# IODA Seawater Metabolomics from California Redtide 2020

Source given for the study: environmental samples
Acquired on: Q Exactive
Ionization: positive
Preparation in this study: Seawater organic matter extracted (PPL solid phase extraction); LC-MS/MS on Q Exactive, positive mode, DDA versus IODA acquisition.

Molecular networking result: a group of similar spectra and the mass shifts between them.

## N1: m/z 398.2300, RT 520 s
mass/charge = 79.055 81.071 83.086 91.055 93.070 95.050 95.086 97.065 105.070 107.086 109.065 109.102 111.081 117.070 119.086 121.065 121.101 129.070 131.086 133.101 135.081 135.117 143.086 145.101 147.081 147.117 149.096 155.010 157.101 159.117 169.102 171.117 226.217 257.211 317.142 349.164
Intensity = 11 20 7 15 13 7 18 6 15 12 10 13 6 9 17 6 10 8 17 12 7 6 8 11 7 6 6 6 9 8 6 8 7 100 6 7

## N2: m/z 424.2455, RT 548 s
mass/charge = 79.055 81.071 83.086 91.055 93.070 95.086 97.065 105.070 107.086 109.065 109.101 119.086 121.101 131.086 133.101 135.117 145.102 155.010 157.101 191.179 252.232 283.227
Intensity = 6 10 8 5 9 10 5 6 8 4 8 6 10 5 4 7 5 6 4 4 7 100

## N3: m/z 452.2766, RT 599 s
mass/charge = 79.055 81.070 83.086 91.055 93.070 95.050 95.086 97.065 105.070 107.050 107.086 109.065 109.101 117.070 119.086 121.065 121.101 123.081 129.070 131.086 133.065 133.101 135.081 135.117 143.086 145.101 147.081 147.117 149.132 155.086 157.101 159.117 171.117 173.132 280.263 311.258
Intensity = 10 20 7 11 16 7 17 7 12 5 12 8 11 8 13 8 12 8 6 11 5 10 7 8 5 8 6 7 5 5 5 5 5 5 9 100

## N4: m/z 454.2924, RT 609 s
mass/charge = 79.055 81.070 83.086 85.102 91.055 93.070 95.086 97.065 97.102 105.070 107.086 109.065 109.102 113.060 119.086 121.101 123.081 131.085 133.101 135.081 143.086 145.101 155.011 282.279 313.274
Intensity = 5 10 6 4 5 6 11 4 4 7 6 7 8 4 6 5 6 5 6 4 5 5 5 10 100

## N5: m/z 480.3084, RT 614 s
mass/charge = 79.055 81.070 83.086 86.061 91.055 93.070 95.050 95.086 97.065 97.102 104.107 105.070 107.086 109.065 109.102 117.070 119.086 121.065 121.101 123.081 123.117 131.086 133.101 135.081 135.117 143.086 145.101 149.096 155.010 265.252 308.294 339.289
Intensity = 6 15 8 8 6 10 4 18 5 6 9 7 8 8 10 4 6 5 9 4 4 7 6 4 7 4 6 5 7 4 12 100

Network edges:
N4 vs N2: delta m/z 30.047, +C2H6
N4 vs N1: delta m/z 56.062, +C4H8
N5 vs N4: delta m/z 26.016, +C2H2
N4 vs N3: delta m/z 2.016, +H2

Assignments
N4: Lipid: LPE 16:0 (C21H44NO7P, [M+H]+). The spectrum gives chain length, not branching or attachment site.
N2: Lipid: LPE 14:1 (C19H38NO7P, [M+H]+). Double-bond position and branching are not determined.
N1: Lipid: LPE 12:0 (C17H36NO7P, [M+H]+).
N5: [M+H]+ of LPE 18:1, C23H46NO7P (rule-based lipid annotation). Double-bond position and branching are not determined.
N3: LPE 16:1, C21H42NO7P, [M+H]+; lysophosphatidylethanolamine by its class-specific fragments. The chain is known only by its carbons and double bonds.
